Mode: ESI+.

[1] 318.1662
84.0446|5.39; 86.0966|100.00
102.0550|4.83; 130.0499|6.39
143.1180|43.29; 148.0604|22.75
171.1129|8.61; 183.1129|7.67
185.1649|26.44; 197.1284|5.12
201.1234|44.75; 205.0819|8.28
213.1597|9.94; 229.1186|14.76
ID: Main product ions: 201.1234 C9H17N2O3+, 143.1180 C7H15N2O+, 86.0966 C5H12N+. C13H24N3O6+; most likely C13H23N3O6 as [M+H]+. No structure assigned. tR 104 s.

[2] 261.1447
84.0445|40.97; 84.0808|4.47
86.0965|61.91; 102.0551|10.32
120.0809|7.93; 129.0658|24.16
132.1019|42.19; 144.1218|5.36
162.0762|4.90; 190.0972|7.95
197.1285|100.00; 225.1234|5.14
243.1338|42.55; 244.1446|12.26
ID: Fragments: 243.1338 C11H19N2O4+, 197.1285 C10H17N2O2+, 132.1019 C6H14NO2+, 129.0658 C5H9N2O2+, 86.0965 C5H12N+, 84.0445 C4H6NO+. Composition C11H21N2O5+; not identified further. Class: Carboxylic acids and derivatives. tR 106 s.

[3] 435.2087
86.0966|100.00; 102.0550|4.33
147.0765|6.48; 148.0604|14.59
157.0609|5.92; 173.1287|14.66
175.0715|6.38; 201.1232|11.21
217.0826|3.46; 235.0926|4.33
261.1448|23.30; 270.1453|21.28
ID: Main product ions: 270.1453 C12H20N3O4+, 261.1448 C11H21N2O5+, 173.1287 C8H17N2O2+, 86.0966 C5H12N+. C17H31N4O9+; most likely C17H30N4O9 as [M+H]+. No structure assigned. Class: Polypeptides. tR 108 s.

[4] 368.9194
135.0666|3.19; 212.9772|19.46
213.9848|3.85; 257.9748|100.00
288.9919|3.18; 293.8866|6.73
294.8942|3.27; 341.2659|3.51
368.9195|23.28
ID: Not annotated. tR 108 s.

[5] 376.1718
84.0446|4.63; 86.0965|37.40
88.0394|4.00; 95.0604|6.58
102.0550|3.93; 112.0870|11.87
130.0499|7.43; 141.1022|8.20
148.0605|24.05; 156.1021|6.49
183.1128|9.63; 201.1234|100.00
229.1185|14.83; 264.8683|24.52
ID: Assigned ions: 201.1234 C9H17N2O3+, 86.0965 C5H12N+. C15H26N3O8+; most likely C15H25N3O8 as [M+H]+. No structure assigned. Class: Polypeptides. tR 110 s.
Chance of each structure for C15H25N3O8 [M+H]+: Asp-Ile-Glu, CCC(C)C(NC(=O)C(N)CC(=O)O)C(=O)NC(CCC(=O)O)C(=O)O, p=9%; Asp-Leu-Glu, CC(C)CC(NC(=O)C(N)CC(=O)O)C(=O)NC(CCC(=O)O)C(=O)O, p=4%; something else, p=87%

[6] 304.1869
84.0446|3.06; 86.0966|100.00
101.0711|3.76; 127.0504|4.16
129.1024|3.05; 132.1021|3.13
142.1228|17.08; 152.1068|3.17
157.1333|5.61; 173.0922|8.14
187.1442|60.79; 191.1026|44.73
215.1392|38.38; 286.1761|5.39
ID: Main product ions: 191.1026 C7H15N2O4+, 187.1442 C9H19N2O2+, 86.0966 C5H12N+. C13H26N3O5+; most likely C13H25N3O5 as [M+H]+. No structure assigned. Class: Polypeptides. tR 111 s.
Chance of each structure for C13H25N3O5 [M+H]+: Ile-Thr-Ala, CCC(C)C(N)C(=O)NC(C(=O)NC(C)C(=O)O)C(C)O, p=45%; Leu-Thr-Ala, CC(C)CC(N)C(=O)NC(C(=O)NC(C)C(=O)O)C(C)O, p=6%; something else, p=49%

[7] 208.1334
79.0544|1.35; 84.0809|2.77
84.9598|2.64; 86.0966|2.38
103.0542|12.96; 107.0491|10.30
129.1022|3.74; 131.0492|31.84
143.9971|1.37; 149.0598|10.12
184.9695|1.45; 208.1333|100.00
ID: Assigned ions: 131.0492 C9H7O+, 107.0491 C7H7O+, 103.0542 C8H7+. Composition C12H18NO2+; not identified further. tR 112 s.

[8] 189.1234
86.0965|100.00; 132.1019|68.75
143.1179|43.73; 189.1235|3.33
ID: Fragment formulas: 143.1179 C7H15N2O+, 132.1019 C6H14NO2+, 86.0965 C5H12N+. C8H17N2O3+; most likely C8H16N2O3 as [M+H]+. No structure assigned. Class: Carboxylic acids and derivatives. tR 113 s.
Chance of each structure for C8H16N2O3 [M+H]+: Gly-Ile, CCC(C)C(NC(=O)CN)C(=O)O, p=16%; Gly-Leu, CC(C)CC(NC(=O)CN)C(=O)O, p=12%; something else, p=72%

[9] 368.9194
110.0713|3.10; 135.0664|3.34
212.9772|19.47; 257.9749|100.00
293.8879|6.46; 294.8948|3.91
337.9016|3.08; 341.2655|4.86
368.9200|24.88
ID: No annotation. tR 114 s.

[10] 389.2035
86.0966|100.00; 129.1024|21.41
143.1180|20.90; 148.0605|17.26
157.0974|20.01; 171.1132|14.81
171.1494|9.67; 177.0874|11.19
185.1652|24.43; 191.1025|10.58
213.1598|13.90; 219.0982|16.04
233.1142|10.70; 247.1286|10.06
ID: Peaks explained: 185.1652 C10H21N2O+, 129.1024 C6H13N2O+, 86.0966 C5H12N+. C16H29N4O7+; most likely C16H28N4O7 as [M+H]+. No structure assigned. tR 114 s.

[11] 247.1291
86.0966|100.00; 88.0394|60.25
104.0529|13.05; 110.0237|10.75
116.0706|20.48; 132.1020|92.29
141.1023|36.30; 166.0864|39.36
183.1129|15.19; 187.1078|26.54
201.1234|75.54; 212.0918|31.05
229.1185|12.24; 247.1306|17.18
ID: Fragment formulas: 201.1234 C9H17N2O3+, 132.1020 C6H14NO2+, 88.0394 C3H6NO2+, 86.0966 C5H12N+. Composition C10H19N2O5+; not identified further. tR 116 s.

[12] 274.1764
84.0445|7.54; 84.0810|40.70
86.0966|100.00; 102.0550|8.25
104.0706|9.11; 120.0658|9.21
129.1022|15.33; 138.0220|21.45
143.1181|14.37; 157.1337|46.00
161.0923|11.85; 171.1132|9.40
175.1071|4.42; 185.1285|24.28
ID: C12H24N3O4+; most likely C12H23N3O4 as [M+H]+. No structure assigned. Class: Polypeptides. tR 118 s.
Chance of each structure for C12H23N3O4 [M+H]+: Leu-Ala-Ala, CC(C)CC(N)C(=O)NC(C)C(=O)NC(C)C(=O)O, p=16%; Ile-Ala-Ala, CCC(C)C(N)C(=O)NC(C)C(=O)NC(C)C(=O)O, p=15%; something else, p=69%

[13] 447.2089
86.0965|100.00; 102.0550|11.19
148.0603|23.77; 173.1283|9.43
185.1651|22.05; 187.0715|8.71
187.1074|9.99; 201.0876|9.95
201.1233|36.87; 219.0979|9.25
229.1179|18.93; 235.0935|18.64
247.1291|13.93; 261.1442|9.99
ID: Fragments: 201.1233 C9H17N2O3+, 148.0603 C5H10NO4+, 86.0965 C5H12N+. C18H31N4O9+; most likely C18H30N4O9 as [M+H]+. No structure assigned. tR 119 s.

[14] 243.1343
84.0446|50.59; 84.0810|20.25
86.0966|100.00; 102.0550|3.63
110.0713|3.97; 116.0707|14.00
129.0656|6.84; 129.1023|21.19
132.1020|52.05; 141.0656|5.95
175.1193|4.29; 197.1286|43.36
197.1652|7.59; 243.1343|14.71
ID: Fragments: 197.1286 C10H17N2O2+, 132.1020 C6H14NO2+, 116.0707 C5H10NO2+, 86.0966 C5H12N+, 84.0810 C5H10N+, 84.0446 C4H6NO+. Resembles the [M+H]+ spectrum of Pyroglutamylvaline (CC(C)C(NC(=O)C1CCC(=O)N1)C(=O)O, m/z 229.1183); the precursor differs by +CH2. Ion C11H19N2O4+, neutral C11H18N2O4. Reads as one more CH2 (methylated form or homolog). The formula is firmer than the structure. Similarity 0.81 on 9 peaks. tR 120 s.

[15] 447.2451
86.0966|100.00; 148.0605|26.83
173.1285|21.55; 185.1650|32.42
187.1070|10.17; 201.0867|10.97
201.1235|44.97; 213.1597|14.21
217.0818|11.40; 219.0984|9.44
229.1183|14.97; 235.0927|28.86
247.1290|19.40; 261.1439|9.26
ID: Assigned ions: 235.0927 C8H15N2O6+, 201.1235 C9H17N2O3+, 185.1650 C10H21N2O+, 173.1285 C8H17N2O2+, 148.0605 C5H10NO4+, 86.0966 C5H12N+. C19H35N4O8+; most likely C19H34N4O8 as [M+H]+. No structure assigned. Class: Polypeptides. tR 121 s.

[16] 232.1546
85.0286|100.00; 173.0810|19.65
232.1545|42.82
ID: Fragments: 173.0810 C8H13O4+, 85.0286 C4H5O2+. Composition C11H22NO4+; not identified further. tR 121 s.

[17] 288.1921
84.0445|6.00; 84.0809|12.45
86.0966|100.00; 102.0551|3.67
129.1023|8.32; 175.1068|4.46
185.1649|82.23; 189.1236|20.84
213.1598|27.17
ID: Assigned ions: 213.1598 C11H21N2O2+, 189.1236 C8H17N2O3+, 185.1649 C10H21N2O+, 86.0966 C5H12N+. C13H26N3O4+; most likely C13H25N3O4 as [M+H]+. No structure assigned. Class: Polypeptides. tR 122 s.

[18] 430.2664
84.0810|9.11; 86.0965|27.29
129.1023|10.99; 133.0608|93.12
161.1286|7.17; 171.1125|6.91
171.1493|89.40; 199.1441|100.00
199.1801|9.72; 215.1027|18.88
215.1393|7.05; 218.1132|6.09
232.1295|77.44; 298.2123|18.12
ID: Fragments: 199.1441 C10H19N2O2+, 171.1493 C9H19N2O+, 133.0608 C4H9N2O3+. C19H36N5O6+; most likely C19H35N5O6 as [M+H]+. No structure assigned. tR 122 s.

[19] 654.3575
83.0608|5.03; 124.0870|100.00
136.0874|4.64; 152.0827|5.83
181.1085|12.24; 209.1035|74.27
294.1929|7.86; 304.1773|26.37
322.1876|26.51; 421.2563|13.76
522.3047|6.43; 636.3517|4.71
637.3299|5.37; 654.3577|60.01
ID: Fragments: 421.2563 C20H33N6O4+, 322.1876 C15H24N5O3+, 304.1773 C15H22N5O2+, 209.1035 C9H13N4O2+, 181.1085 C8H13N4O+, 124.0870 C6H10N3+. C28H48N9O9+; most likely C28H47N9O9 as [M+H]+. No structure assigned. tR 126 s.

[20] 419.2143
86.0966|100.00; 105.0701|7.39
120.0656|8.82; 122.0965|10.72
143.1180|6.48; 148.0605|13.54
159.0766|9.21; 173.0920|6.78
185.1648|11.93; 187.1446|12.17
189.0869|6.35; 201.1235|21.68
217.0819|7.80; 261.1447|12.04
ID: Assigned ions: 201.1235 C9H17N2O3+, 187.1446 C9H19N2O2+, 148.0605 C5H10NO4+, 86.0966 C5H12N+. C17H31N4O8+; most likely C17H30N4O8 as [M+H]+. No structure assigned. tR 128 s.

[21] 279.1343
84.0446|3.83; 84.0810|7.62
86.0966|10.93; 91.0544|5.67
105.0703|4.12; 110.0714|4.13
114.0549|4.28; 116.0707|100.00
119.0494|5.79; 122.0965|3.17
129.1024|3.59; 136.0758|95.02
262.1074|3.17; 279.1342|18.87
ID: Assigned ions: 136.0758 C8H10NO+, 119.0494 C8H7O+, 116.0707 C5H10NO2+, 91.0544 C7H7+, 86.0966 C5H12N+, 84.0810 C5H10N+. [M+H]+, C14H18N2O4, NC(Cc1ccc(O)cc1)C(=O)N1CCCC1C(=O)O, tyrosyl-proline [level 2]. Belongs to Organic acids and derivatives / Carboxylic acids and derivatives. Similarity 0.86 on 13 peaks. tR 128 s.

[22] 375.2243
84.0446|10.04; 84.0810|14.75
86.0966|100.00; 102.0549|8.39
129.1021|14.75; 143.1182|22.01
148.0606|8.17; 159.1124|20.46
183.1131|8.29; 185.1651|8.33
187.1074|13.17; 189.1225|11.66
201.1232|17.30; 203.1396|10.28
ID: Assigned ions: 143.1182 C7H15N2O+, 86.0966 C5H12N+. C16H31N4O6+; most likely C16H30N4O6 as [M+H]+. No structure assigned. Class: Polypeptides. tR 129 s.

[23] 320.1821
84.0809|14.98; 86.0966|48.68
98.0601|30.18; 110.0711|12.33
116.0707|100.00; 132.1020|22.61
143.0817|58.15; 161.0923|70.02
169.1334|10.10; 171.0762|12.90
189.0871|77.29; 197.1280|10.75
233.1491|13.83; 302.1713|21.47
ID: Assigned ions: 189.0871 C7H13N2O4+, 161.0923 C6H13N2O3+, 116.0707 C5H10NO2+. C13H26N3O6+; most likely C13H25N3O6 as [M+H]+. No structure assigned. Class: Carboxylic acids and derivatives. tR 132 s.
Chance of each structure for C13H25N3O6 [M+H]+: Ser-Thr-Ile, CCC(C)C(NC(=O)C(NC(=O)C(N)CO)C(C)O)C(=O)O, p=11%; Ser-Thr-Leu, CC(C)CC(NC(=O)C(NC(=O)C(N)CO)C(C)O)C(=O)O, p=10%; something else, p=79%

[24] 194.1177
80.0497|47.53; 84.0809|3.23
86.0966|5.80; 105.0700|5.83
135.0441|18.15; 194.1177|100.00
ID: Fragment formulas: 135.0441 C8H7O2+, 105.0700 C8H9+, 86.0966 C5H12N+, 84.0809 C5H10N+, 80.0497 C5H6N+. Composition C11H16NO2+; not identified further. tR 132 s.

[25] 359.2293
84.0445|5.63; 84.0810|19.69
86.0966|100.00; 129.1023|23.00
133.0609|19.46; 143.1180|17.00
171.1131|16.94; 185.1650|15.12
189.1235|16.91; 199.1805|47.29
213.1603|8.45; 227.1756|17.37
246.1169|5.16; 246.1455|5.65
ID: Assigned ions: 227.1756 C12H23N2O2+, 199.1805 C11H23N2O+, 133.0609 C4H9N2O3+, 129.1023 C6H13N2O+, 86.0966 C5H12N+, 84.0810 C5H10N+. C16H31N4O5+; most likely C16H30N4O5 as [M+H]+. No structure assigned. Class: Polypeptides. tR 133 s.

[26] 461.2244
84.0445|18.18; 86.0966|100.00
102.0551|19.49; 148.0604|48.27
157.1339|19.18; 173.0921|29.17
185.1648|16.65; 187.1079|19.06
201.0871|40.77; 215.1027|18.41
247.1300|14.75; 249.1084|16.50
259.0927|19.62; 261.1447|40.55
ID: Fragment formulas: 261.1447 C11H21N2O5+, 259.0927 C10H15N2O6+, 201.0871 C8H13N2O4+, 173.0921 C7H13N2O3+, 148.0604 C5H10NO4+, 86.0966 C5H12N+. C19H33N4O9+; most likely C19H32N4O9 as [M+H]+. No structure assigned. Class: Polypeptides. tR 134 s.

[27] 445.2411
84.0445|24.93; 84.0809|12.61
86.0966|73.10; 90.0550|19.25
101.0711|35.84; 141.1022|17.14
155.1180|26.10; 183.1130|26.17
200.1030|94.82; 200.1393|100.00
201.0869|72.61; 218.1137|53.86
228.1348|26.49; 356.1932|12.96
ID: Main product ions: 218.1137 C8H16N3O4+, 201.0869 C8H13N2O4+, 200.1393 C9H18N3O2+, 200.1030 C8H14N3O3+, 101.0711 C4H9N2O+, 86.0966 C5H12N+. C18H33N6O7+; most likely C18H32N6O7 as [M+H]+. No structure assigned. Class: Polypeptides. tR 135 s.

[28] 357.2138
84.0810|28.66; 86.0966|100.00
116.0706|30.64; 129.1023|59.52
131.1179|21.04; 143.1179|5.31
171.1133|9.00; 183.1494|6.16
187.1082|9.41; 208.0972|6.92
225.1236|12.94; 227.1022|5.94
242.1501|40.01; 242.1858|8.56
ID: Fragments: 129.1023 C6H13N2O+, 86.0966 C5H12N+. C16H29N4O5+; most likely C16H28N4O5 as [M+H]+. No structure assigned. tR 135 s.
Chance of each structure for C16H28N4O5 [M+H]+: Ile-Gln-Pro, CCC(C)C(N)C(=O)NC(CCC(N)=O)C(=O)N1CCCC1C(=O)O, p=29%; Leu-Gln-Pro, CC(C)CC(N)C(=O)NC(CCC(N)=O)C(=O)N1CCCC1C(=O)O, p=6%; something else, p=65%

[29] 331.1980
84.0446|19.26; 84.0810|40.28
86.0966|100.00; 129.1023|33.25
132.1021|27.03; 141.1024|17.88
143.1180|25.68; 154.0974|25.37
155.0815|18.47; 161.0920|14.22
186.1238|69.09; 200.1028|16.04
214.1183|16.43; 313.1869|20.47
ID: Fragment formulas: 186.1238 C8H16N3O2+, 86.0966 C5H12N+, 84.0810 C5H10N+. C14H27N4O5+; most likely C14H26N4O5 as [M+H]+. No structure assigned. tR 139 s.

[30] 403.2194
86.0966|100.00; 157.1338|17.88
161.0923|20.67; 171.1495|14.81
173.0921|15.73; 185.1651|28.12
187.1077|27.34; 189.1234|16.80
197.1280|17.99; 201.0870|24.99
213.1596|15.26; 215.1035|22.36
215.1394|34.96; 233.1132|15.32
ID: Peaks explained: 215.1394 C10H19N2O3+, 215.1035 C9H15N2O4+, 201.0870 C8H13N2O4+, 187.1077 C8H15N2O3+, 185.1651 C10H21N2O+, 86.0966 C5H12N+. C17H31N4O7+; most likely C17H30N4O7 as [M+H]+. No structure assigned. tR 140 s.

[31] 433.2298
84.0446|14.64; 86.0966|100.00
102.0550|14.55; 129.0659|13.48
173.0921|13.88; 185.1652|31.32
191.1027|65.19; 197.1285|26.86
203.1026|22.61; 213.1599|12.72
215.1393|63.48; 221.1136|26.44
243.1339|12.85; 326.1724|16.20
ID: Fragments: 215.1393 C10H19N2O3+, 191.1027 C7H15N2O4+, 185.1652 C10H21N2O+, 86.0966 C5H12N+. C18H33N4O8+; most likely C18H32N4O8 as [M+H]+. No structure assigned. tR 142 s.

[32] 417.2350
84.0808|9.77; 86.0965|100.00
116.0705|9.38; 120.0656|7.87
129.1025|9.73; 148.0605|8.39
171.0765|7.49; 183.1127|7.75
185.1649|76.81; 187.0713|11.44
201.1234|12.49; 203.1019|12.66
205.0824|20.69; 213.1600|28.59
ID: C18H33N4O7+; most likely C18H32N4O7 as [M+H]+. No structure assigned. Class: Polypeptides. tR 142 s.

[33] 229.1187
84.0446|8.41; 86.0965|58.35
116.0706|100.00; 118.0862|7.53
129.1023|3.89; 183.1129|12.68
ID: Fragments: 116.0706 C5H10NO2+, 86.0965 C5H12N+. C10H17N2O4+; most likely C10H16N2O4 as [M+H]+. No structure assigned. Class: Carboxylic acids and derivatives. tR 145 s.
Chance of each structure for C10H16N2O4 [M+H]+: Pyroglutamylvaline, CC(C)C(NC(=O)C1CCC(=O)N1)C(=O)O, p=24%; Hydroxyprolyl-Proline, O=C(O)C1CCCN1C(=O)C1CC(O)CN1, p=3%; CC(C)C(N)C(=O)N1C(=O)CCC1C(=O)O, p=3%; something else, p=70%

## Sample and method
Species named by the depositors: Coral
Mass spectrometer: Q Exactive
Dataset: Coral Organelles
